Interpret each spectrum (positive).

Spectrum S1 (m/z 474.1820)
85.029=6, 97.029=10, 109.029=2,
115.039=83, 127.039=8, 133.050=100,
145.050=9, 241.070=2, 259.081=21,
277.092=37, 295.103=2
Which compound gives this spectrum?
C17H32NO14+; most likely C17H28O14 as [M+NH4]+. No structure assigned. Class: Saccharolipids. Estimated probability 0.99. RT = 114 s.
Assigned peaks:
- m/z 85.029 C4H5O2+
- m/z 97.029 C5H5O2+
- m/z 115.039 C5H7O3+
- m/z 127.039 C6H7O3+
- m/z 133.050 C5H9O4+
- m/z 145.050 C6H9O4+
- m/z 259.081 C11H15O7+
- m/z 277.092 C11H17O8+
Ranked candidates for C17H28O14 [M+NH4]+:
- O=C(O)CCCC(=O)OCC1OC(OC2(CO)OC(CO)C(O)C2O)C(O)C(O)C1O, p=0.16
- none of these, p=0.84

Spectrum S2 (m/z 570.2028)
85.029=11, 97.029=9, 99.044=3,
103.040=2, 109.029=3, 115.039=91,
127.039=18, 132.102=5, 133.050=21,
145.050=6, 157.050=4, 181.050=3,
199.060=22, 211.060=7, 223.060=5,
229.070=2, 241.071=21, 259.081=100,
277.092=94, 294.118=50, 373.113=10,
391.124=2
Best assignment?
The ion is C22H36NO16+. Estimated probability 0.95. RT = 116 s.
Assigned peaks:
- m/z 85.029 C4H5O2+
- m/z 97.029 C5H5O2+
- m/z 115.039 C5H7O3+
- m/z 127.039 C6H7O3+
- m/z 133.050 C5H9O4+
- m/z 145.050 C6H9O4+
- m/z 157.050 C7H9O4+
- m/z 199.060 C9H11O5+
- m/z 211.060 C10H11O5+
- m/z 223.060 C11H11O5+
- m/z 241.071 C11H13O6+
- m/z 259.081 C11H15O7+
- m/z 277.092 C11H17O8+
- m/z 294.118 C11H20NO8+
- m/z 373.113 C16H21O10+

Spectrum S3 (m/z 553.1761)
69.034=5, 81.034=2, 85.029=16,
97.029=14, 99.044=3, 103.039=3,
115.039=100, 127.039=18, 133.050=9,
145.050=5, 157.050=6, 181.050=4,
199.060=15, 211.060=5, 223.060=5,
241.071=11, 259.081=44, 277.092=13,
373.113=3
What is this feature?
Best ion formula, uncertain: C22H33O16+. Estimated probability 0.84. RT = 116 s.
Assigned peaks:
- m/z 69.034 C4H5O+
- m/z 85.029 C4H5O2+
- m/z 97.029 C5H5O2+
- m/z 115.039 C5H7O3+
- m/z 127.039 C6H7O3+
- m/z 133.050 C5H9O4+
- m/z 145.050 C6H9O4+
- m/z 157.050 C7H9O4+
- m/z 181.050 C9H9O4+
- m/z 199.060 C9H11O5+
- m/z 211.060 C10H11O5+
- m/z 223.060 C11H11O5+
- m/z 241.071 C11H13O6+
- m/z 259.081 C11H15O7+
- m/z 277.092 C11H17O8+

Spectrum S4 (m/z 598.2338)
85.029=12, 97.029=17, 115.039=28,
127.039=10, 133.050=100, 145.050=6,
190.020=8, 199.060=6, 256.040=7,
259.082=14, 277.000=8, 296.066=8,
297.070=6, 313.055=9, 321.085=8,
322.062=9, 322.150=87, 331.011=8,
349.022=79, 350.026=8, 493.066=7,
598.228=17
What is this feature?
The ion is C24H40NO16+. Estimated probability 0.98. RT = 118 s.
Assigned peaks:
- m/z 85.029 C4H5O2+
- m/z 97.029 C5H5O2+
- m/z 115.039 C5H7O3+
- m/z 127.039 C6H7O3+
- m/z 133.050 C5H9O4+
- m/z 145.050 C6H9O4+
- m/z 190.020 C2H8NO9+
- m/z 199.060 C9H11O5+
- m/z 259.082 C11H15O7+
- m/z 313.055 C13H13O9+
- m/z 322.062 C7H16NO13+
- m/z 322.150 C13H24NO8+
- m/z 598.228 C24H40NO16+ precursor

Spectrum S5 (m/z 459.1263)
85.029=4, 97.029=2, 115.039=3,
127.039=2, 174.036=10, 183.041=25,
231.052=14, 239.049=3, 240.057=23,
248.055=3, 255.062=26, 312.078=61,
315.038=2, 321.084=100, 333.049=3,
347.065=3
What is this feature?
Not annotated. RT = 121 s

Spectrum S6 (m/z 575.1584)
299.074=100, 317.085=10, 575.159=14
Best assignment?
The ion is C22H32NaO16+. Estimated probability 0.97. RT = 125 s.
Assigned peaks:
- m/z 299.074 C11H16NaO8+
- m/z 317.085 C11H18NaO9+
- m/z 575.159 C22H32NaO16+ precursor

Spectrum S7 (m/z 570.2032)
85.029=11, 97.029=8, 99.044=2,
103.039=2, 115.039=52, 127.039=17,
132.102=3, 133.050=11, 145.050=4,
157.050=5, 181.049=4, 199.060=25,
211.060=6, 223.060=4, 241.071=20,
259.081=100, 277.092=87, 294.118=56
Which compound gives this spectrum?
The ion is C22H36NO16+. Estimated probability 0.95. RT = 137 s.
Assigned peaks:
- m/z 85.029 C4H5O2+
- m/z 97.029 C5H5O2+
- m/z 115.039 C5H7O3+
- m/z 127.039 C6H7O3+
- m/z 133.050 C5H9O4+
- m/z 145.050 C6H9O4+
- m/z 157.050 C7H9O4+
- m/z 199.060 C9H11O5+
- m/z 211.060 C10H11O5+
- m/z 223.060 C11H11O5+
- m/z 241.071 C11H13O6+
- m/z 259.081 C11H15O7+
- m/z 277.092 C11H17O8+
- m/z 294.118 C11H20NO8+

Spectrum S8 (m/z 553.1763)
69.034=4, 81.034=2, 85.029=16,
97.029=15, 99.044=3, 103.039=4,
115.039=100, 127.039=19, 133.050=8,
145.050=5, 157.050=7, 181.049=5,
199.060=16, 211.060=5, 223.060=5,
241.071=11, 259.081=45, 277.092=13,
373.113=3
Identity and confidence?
Best ion formula, uncertain: C22H33O16+. Estimated probability 0.84. RT = 137 s.
Assigned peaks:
- m/z 69.034 C4H5O+
- m/z 85.029 C4H5O2+
- m/z 97.029 C5H5O2+
- m/z 115.039 C5H7O3+
- m/z 127.039 C6H7O3+
- m/z 133.050 C5H9O4+
- m/z 145.050 C6H9O4+
- m/z 157.050 C7H9O4+
- m/z 181.049 C9H9O4+
- m/z 199.060 C9H11O5+
- m/z 211.060 C10H11O5+
- m/z 223.060 C11H11O5+
- m/z 241.071 C11H13O6+
- m/z 259.081 C11H15O7+
- m/z 277.092 C11H17O8+

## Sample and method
Species: Gaultheria procumbens
MS platform: Orbitrap Fusion
Material: stem
Setting: botanical garden, adult live plants
Study: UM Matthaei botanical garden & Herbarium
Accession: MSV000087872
